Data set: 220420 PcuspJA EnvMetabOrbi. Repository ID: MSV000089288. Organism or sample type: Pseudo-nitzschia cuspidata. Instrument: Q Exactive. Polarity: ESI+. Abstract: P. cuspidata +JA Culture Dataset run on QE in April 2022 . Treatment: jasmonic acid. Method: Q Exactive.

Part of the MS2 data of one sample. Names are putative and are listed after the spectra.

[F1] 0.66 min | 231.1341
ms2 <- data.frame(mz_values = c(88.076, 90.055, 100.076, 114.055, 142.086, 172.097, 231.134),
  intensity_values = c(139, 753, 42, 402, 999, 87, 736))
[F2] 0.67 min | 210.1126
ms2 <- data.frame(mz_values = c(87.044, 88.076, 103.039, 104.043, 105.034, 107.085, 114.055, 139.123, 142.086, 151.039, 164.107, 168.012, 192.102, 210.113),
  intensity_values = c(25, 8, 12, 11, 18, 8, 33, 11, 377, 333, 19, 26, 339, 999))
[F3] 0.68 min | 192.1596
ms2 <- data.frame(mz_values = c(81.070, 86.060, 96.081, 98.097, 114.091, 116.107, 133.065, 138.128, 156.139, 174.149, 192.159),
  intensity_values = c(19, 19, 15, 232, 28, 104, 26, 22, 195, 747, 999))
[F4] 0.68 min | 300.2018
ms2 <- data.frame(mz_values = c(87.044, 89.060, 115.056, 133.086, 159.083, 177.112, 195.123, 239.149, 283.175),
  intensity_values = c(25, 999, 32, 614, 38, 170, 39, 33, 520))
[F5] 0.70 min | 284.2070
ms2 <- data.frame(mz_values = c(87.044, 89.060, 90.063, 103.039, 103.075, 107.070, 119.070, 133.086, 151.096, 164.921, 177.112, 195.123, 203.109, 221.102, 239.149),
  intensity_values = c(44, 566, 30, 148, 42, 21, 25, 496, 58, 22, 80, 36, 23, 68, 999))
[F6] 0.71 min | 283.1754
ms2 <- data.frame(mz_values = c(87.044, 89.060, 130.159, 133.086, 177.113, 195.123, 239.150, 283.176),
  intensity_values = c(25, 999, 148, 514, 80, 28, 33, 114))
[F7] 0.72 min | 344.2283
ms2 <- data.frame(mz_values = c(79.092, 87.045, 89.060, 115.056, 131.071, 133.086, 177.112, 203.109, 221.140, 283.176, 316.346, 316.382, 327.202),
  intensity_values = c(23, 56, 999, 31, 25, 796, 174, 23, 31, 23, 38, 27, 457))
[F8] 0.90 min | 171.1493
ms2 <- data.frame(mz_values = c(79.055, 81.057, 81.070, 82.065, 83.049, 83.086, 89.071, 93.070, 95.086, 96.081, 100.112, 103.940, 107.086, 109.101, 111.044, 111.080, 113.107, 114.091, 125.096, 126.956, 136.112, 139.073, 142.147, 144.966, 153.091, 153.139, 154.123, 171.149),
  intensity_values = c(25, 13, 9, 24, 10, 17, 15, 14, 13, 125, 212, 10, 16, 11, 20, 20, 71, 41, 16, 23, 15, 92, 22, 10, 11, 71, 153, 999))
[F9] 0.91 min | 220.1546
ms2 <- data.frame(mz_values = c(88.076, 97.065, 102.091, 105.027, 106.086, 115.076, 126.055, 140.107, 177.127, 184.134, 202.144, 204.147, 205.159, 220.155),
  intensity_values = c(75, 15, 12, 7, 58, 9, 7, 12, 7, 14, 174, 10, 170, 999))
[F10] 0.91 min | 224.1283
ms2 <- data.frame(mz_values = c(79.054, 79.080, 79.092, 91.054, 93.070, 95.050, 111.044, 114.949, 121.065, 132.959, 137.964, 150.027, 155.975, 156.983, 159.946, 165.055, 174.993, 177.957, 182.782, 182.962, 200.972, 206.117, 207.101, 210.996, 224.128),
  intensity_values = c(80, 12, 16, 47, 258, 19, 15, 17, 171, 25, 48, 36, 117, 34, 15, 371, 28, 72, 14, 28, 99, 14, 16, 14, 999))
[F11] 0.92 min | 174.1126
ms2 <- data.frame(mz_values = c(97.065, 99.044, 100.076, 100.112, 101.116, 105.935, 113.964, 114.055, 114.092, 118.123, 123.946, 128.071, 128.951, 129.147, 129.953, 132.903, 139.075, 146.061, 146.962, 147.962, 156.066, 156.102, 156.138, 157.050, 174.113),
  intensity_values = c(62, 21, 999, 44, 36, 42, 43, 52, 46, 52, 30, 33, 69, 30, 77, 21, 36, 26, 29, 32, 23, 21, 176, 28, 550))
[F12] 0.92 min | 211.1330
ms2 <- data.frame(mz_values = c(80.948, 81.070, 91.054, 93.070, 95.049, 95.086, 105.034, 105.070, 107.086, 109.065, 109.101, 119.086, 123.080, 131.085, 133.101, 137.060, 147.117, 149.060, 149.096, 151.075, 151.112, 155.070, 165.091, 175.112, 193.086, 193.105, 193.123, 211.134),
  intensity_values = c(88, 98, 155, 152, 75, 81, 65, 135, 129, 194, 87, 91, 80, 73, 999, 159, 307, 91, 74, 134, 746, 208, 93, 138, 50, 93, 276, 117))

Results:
F1 (231.1341): The ion is C10H19N2O4+. Class: Carboxylic acids and derivatives. Confidence 0.98.
F2 (210.1126): Likely formula C11H15NO3 ([M+H]+, ion C11H16NO3+). Confidence 0.72.
F3 (192.1596): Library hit: Triisopropanolamine; C9H21NO3; [M+H]+; CC(O)CN(CC(C)O)CC(C)O.
F4 (300.2018): [M+NH4]+ of C12H26O7: Hexaethylene glycol, OCCOCCOCCOCCOCCOCCO, or an isomer much like it. Class: Organooxygen compounds. Confidence 0.95.
Possible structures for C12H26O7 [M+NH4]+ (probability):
- 47% Hexaethylene glycol, OCCOCCOCCOCCOCCOCCO
- 53% something else
F5 (284.2070): Likely formula C12H26O6 ([M+NH4]+, ion C12H30NO6+). Class: Organooxygen compounds.
Possible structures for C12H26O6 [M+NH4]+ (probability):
- 33% 3,6,9,12,15-Pentaoxaheptadecan-1-ol, CCOCCOCCOCCOCCOCCO
- 67% something else
F6 (283.1754): Neutral formula C12H26O7 ([M+H]+); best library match Hexaethylene glycol, SMILES OCCOCCOCCOCCOCCOCCO. Compound class: Organic oxygen compounds / Organooxygen compounds. Possibly an in-source product of F4.
F7 (344.2283): Best structure, with high confidence: heptaethylene glycol, OCCOCCOCCOCCOCCOCCOCCO (C14H30O8, [M+NH4]+). Class: Organooxygen compounds. Confidence 0.95.
Possible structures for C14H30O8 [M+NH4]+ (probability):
- 95% heptaethylene glycol, OCCOCCOCCOCCOCCOCCOCCO
- 5% something else
F8 (171.1493): Likely formula C9H18N2O ([M+H]+, ion C9H19N2O+). Confidence 0.83.
F9 (220.1546): Likely formula C10H21NO4 ([M+H]+, ion C10H22NO4+).
Possible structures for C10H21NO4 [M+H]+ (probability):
- 50% 6-[bis(2-hydroxyethyl)amino]hexanoic acid, O=C(O)CCCCCN(CCO)CCO
- 50% something else
F10 (224.1283): The ion is C12H18NO3+. Confidence 1.00.
F11 (174.1126): Likely formula C8H15NO3 ([M+H]+, ion C8H16NO3+).
F12 (211.1330): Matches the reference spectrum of Jasmonic acid. Formula C12H18O3, ion [M+H]+, structure C(=CCC)CC1C(=O)CCC1CC(=O)O. Belongs to Fatty Acyls.
